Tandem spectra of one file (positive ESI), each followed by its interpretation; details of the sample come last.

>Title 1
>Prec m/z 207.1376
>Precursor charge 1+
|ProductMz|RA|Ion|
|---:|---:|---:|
|55.0546|0.051|C4H7+ (loss of C9H12O2)|
|81.0701|0.042|C6H9+ (loss of C7H10O2)|
|84.9597|0.031||
|91.0542|0.054|C7H7+ (loss of C6H12O2)|
|93.0699|0.115|C7H9+ (loss of C6H10O2)|
|99.0442|0.047|C5H7O2+ (loss of C8H12)|
|105.0699|0.170|C8H9+ (loss of C5H10O2)|
|107.0854|0.091|C8H11+ (loss of C5H8O2)|
|119.0855|0.203|C9H11+ (loss of C4H8O2)|
|133.1010|0.094|C10H13+ (loss of C3H6O2)|
|143.0853|0.031||
|145.1010|0.096|C11H13+ (loss of C2H6O2)|
|147.1167|1.000|C11H15+ (loss of C2H4O2)|
|148.1200|0.065||
|161.1325|0.110|C12H17+ (loss of CH2O2)|
|171.1167|0.082|C13H15+ (loss of 2 H2O)|
|189.1272|0.125|C13H17O+ (loss of H2O)|
|207.1380|0.158|C13H19O2+ (precursor)|
Composition C13H19O2+; not identified further. RT 5.1 min.

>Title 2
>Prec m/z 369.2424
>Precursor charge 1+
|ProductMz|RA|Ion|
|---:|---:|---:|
|81.0701|0.088|C6H9+|
|121.1012|0.090|C9H13+|
|157.1014|0.076|C12H13+|
|159.1166|0.061|C12H15+|
|171.1178|0.061|C13H15+ (loss of C11H18O3)|
|173.0969|0.109|C12H13O+ (loss of C12H20O2)|
|175.1120|0.213|C12H15O+ (loss of C12H18O2)|
|351.2328|0.260|C24H31O2+ (loss of H2O)|
|369.2427|1.000|C24H33O3+ (precursor)|
Composition C24H33O3+; not identified further. RT 4.8 min.
Possible structures for C24H32O3 [M+H]+ (probability): CC12CCC(O)CC1=CC(=O)C1C2CCC2(C)C(C3=CCCC3)C(=O)CC12: 7%; CC(CCC(=O)O)C1CCC2C3=CCC4=CC(=O)CCC4(C)C3=CCC21C (in silico): 6%; something else: 87%

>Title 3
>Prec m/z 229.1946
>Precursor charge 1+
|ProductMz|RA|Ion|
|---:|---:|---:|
|81.0700|0.083|C6H9+ (loss of C11H16)|
|93.0698|0.063|C7H9+ (loss of C10H16)|
|95.0855|0.116|C7H11+ (loss of C10H14)|
|105.0698|0.082|C8H9+ (loss of C9H16)|
|107.0854|0.083|C8H11+ (loss of C9H14)|
|109.1012|0.048|C8H13+ (loss of C9H12)|
|119.0855|0.143|C9H11+ (loss of C8H14)|
|121.1011|0.107|C9H13+ (loss of C8H12)|
|133.1010|0.123|C10H13+ (loss of C7H12)|
|135.1168|0.116|C10H15+ (loss of C7H10)|
|145.1011|0.082|C11H13+ (loss of C6H12)|
|147.1167|0.123|C11H15+ (loss of C6H10)|
|159.1168|0.164|C12H15+ (loss of C5H10)|
|169.1009|0.051||
|173.1324|0.137|C13H17+ (loss of C4H8)|
|187.1481|0.092|C14H19+ (loss of C3H6)|
|211.1480|0.111||
|229.1949|1.000|C17H25+ (precursor)|
Composition C17H25+; not identified further. RT 5.1 min.

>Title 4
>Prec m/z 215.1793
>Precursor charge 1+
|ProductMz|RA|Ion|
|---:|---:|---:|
|79.0543|0.030|C6H7+ (loss of C10H16)|
|81.0700|0.069|C6H9+ (loss of C10H14)|
|93.0700|0.025|C7H9+ (loss of C9H14)|
|95.0854|0.087|C7H11+ (loss of C9H12)|
|105.0700|0.115|C8H9+ (loss of C8H14)|
|107.0855|0.119|C8H11+ (loss of C8H12)|
|109.1013|0.024|C8H13+ (loss of C8H10)|
|119.0858|0.143|C9H11+ (loss of C7H12)|
|121.1011|0.144|C9H13+ (loss of C7H10)|
|131.0855|0.060|C10H11+ (loss of C6H12)|
|133.1011|0.186|C10H13+ (loss of C6H10)|
|135.1167|0.048|C10H15+ (loss of C6H8)|
|145.1014|0.107|C11H13+ (loss of C5H10)|
|147.1164|0.051|C11H15+ (loss of C5H8)|
|159.1171|0.175|C12H15+ (loss of C4H8)|
|173.1332|0.062|C13H17+ (loss of C3H6)|
|187.1473|0.048|C14H19+ (loss of C2H4)|
|215.1795|1.000|C16H23+ (precursor)|
Composition C16H23+; not identified further. RT 5.1 min.

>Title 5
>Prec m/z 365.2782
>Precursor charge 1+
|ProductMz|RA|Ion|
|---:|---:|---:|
|83.0245|0.032|C3H3N2O+|
|126.0526|0.710|C4H9NNaO2+|
|227.1133|0.035||
|240.2323|0.307|C15H30NO+ (loss of C4H8NNaO2)|
|240.2552|0.058||
|262.2141|0.486|C15H29NNaO+ (loss of C4H9NO2)|
|307.2718|0.764|C17H36N2NaO+ (loss of C2H2O2)|
|365.2775|1.000|C19H38N2NaO3+ (precursor)|
[M+Na]+ of C19H38N2O3: Lauramidopropyl betaine, CCCCCCCCCCCC(=O)NCCC[N+](C)(C)CC(=O)[O-], or an isomer much like it. RT 4.9 min.
Possible structures for C19H38N2O3 [M+Na]+ (probability): Lauramidopropyl betaine, CCCCCCCCCCCC(=O)NCCC[N+](C)(C)CC(=O)[O-]: 94%; something else: 6%

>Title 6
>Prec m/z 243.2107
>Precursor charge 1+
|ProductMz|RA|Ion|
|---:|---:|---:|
|81.0700|0.123|C6H9+ (loss of C12H18)|
|93.0699|0.067|C7H9+ (loss of C11H18)|
|95.0855|0.163|C7H11+ (loss of C11H16)|
|105.0698|0.072|C8H9+ (loss of C10H18)|
|107.0855|0.086|C8H11+ (loss of C10H16)|
|109.1012|0.086|C8H13+ (loss of C10H14)|
|119.0855|0.056|C9H11+ (loss of C9H16)|
|121.1011|0.081|C9H13+ (loss of C9H14)|
|133.1010|0.109|C10H13+ (loss of C8H14)|
|135.1167|0.149|C10H15+ (loss of C8H12)|
|145.1010|0.057|C11H13+ (loss of C7H14)|
|147.1167|0.164|C11H15+ (loss of C7H12)|
|149.1324|0.112|C11H17+ (loss of C7H10)|
|161.1324|0.109|C12H17+ (loss of C6H10)|
|173.1324|0.069|C13H17+ (loss of C5H10)|
|187.1482|0.122|C14H19+ (loss of C4H8)|
|201.1634|0.062|C15H21+ (loss of C3H6)|
|243.2106|1.000|C18H27+ (precursor)|
Composition C18H27+; not identified further. RT 5.1 min.

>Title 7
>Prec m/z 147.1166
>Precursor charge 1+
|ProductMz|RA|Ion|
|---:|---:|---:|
|55.0547|0.021||
|64.9275|0.052||
|67.0547|0.068|C5H7+ (loss of C6H8)|
|69.0701|0.057|C5H9+ (loss of C6H6)|
|79.0543|0.066|C6H7+ (loss of C5H8)|
|81.0700|0.071|C6H9+ (loss of C5H6)|
|91.0542|0.298|C7H7+ (loss of C4H8)|
|93.0697|0.043|C7H9+ (loss of C4H6)|
|105.0699|0.659|C8H9+ (loss of C3H6)|
|105.9539|0.035||
|106.0730|0.036||
|107.0855|0.012||
|119.0855|0.498|C9H11+ (loss of C2H4)|
|120.0887|0.014||
|123.9643|0.258||
|124.0147|0.088||
|145.1012|0.032||
|147.1168|1.000|C11H15+ (precursor)|
Composition C11H15+; not identified further. RT 5.1 min.

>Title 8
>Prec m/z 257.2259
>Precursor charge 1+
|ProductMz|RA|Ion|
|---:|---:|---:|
|67.0545|0.068|C5H7+ (loss of C14H22)|
|81.0701|0.114|C6H9+ (loss of C13H20)|
|83.0857|0.065|C6H11+ (loss of C13H18)|
|93.0699|0.080|C7H9+ (loss of C12H20)|
|95.0855|0.243|C7H11+ (loss of C12H18)|
|105.0696|0.068|C8H9+ (loss of C11H20)|
|107.0856|0.090|C8H11+ (loss of C11H18)|
|109.1011|0.199|C8H13+ (loss of C11H16)|
|121.1012|0.149|C9H13+ (loss of C10H16)|
|133.1011|0.092|C10H13+ (loss of C9H16)|
|135.1166|0.182|C10H15+ (loss of C9H14)|
|147.1167|0.299|C11H15+ (loss of C8H14)|
|149.1324|0.150|C11H17+ (loss of C8H12)|
|161.1323|0.282|C12H17+ (loss of C7H12)|
|175.1481|0.234|C13H19+ (loss of C6H10)|
|201.1638|0.086|C15H21+ (loss of C4H8)|
|239.1790|0.096||
|257.2263|1.000|C19H29+ (precursor)|
Composition C19H29+; not identified further. RT 5.1 min.
Possible structures (probability): Androstane-3,17-diol, CC12CCC3C(CCC4CC(O)CCC43C)C1CCC2O as [M+H-2H2O]+: 14%; CC12CCCC1C1CC=C3CC(O)CCC3(C)C1CC2 as [M+H-H2O]+: 9%; CC12CCCC=C1CCC1C2CCC2(C)C(O)CCC12 as [M+H-H2O]+: 9%; something else: 68%

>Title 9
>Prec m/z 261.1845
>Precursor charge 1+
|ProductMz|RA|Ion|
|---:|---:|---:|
|81.0701|0.161|C6H9+ (loss of C11H16O2)|
|93.0698|0.163|C7H9+ (loss of C10H16O2)|
|95.0853|0.248|C7H11+ (loss of C10H14O2)|
|101.0596|0.287|C5H9O2+ (loss of C12H16)|
|105.0698|0.259|C8H9+ (loss of C9H16O2)|
|107.0853|0.168|C8H11+ (loss of C9H14O2)|
|119.0855|0.724|C9H11+ (loss of C8H14O2)|
|121.1010|0.136|C9H13+ (loss of C8H12O2)|
|133.1012|0.395|C10H13+ (loss of C7H12O2)|
|145.1012|0.203|C11H13+ (loss of C6H12O2)|
|147.1164|0.373|C11H15+ (loss of C6H10O2)|
|159.1167|0.147|C12H15+ (loss of C5H10O2)|
|160.1247|0.148|C12H16+•|
|161.1325|0.572|C12H17+ (loss of C5H8O2)|
|201.1633|0.335|C15H21+ (loss of C2H4O2)|
|225.1641|0.165|C17H21+ (loss of 2 H2O)|
|243.1735|0.302|C17H23O+ (loss of H2O)|
|261.1845|1.000|C17H25O2+ (precursor)|
Composition C17H25O2+; not identified further. RT 5.1 min.

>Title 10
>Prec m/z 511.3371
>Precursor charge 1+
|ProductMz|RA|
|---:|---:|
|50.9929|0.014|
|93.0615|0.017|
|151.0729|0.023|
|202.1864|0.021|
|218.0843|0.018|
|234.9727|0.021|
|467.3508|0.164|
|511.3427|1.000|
No confident match or formula. RT 5.1 min.

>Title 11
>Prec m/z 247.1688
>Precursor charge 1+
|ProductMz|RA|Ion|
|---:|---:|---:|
|55.0547|0.114|C4H7+ (loss of C12H16O2)|
|81.0700|0.187|C6H9+ (loss of C10H14O2)|
|95.0855|0.177|C7H11+ (loss of C9H12O2)|
|101.0596|0.137|C5H9O2+ (loss of C11H14)|
|105.0699|0.365|C8H9+ (loss of C8H14O2)|
|107.0855|0.113|C8H11+ (loss of C8H12O2)|
|119.0855|0.392|C9H11+ (loss of C7H12O2)|
|131.0854|0.120|C10H11+ (loss of C6H12O2)|
|133.1011|0.276|C10H13+ (loss of C6H10O2)|
|145.1011|0.164|C11H13+ (loss of C5H10O2)|
|147.1167|0.380|C11H15+ (loss of C5H8O2)|
|159.1168|0.140|C12H15+ (loss of C4H8O2)|
|169.1011|0.149|C13H13+ (loss of C3H10O2)|
|185.1324|0.127|C14H17+ (loss of C2H6O2)|
|187.1480|0.489|C14H19+ (loss of C2H4O2)|
|211.1480|0.296|C16H19+ (loss of 2 H2O)|
|229.1586|0.197|C16H21O+ (loss of H2O)|
|247.1691|1.000|C16H23O2+ (precursor)|
Composition C16H23O2+; not identified further. RT 5.1 min.

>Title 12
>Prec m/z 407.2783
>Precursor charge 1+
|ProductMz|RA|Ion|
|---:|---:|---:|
|81.0701|0.411|C6H9+|
|93.0698|0.280|C7H9+|
|95.0855|0.794|C7H11+|
|105.0701|0.161|C8H9+|
|109.1013|0.277|C8H13+|
|119.0855|0.264|C9H11+|
|121.1012|0.289|C9H13+|
|133.1013|0.282|C10H13+|
|145.1013|0.409|C11H13+|
|147.1168|0.279|C11H15+|
|159.1166|0.353|C12H15+|
|173.1323|0.278|C13H17+|
|175.1470|0.233||
|213.1643|0.267|C16H21+ (loss of C8H18O5)|
|335.2374|0.470|C24H31O+ (loss of H8O4)|
|343.2637|0.392|C23H35O2+ (loss of CH2O2 + H2O)|
|353.2485|1.000|C24H33O2+ (loss of 3 H2O)|
|371.2568|0.337|C24H35O3+ (loss of 2 H2O)|
Likely formula C24H38O5 ([M+H]+, ion C24H39O5+). RT 5.0 min.
Possible structures for C24H38O5 [M+H]+ (probability): CC(CCC(=O)O)C1CCC2C3C(=O)C(O)C4CC(O)CCC4(C)C3CCC12C: 14%; 3alpha,12beta-Dihydroxy-11-oxo-5beta-cholan-24-oic Acid, CC(CCC(=O)O)C1CCC2C3CCC4CC(O)CCC4(C)C3C(=O)C(O)C12C: 6%; 7-Ketodeoxycholic acid, CC(CCC(=O)O)C1CCC2C3C(=O)CC4CC(O)CCC4(C)C3CC(O)C12C: 4%; CC(CCC(=O)O)C1CCC2C3CCC4CC(O)CCC4(C)C3CC(=O)OC12C: 4%; something else: 72%

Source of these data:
Sample origin: Rattus
MS platform: Q Exactive
Preparation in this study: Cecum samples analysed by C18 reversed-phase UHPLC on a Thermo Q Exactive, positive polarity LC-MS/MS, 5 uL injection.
This injection: material: cecum; method: C18 reversed-phase UHPLC, Q Exactive, positive mode
Project: SEED - Rat Cecum
Tags: SEED, CMI, rat, cecum
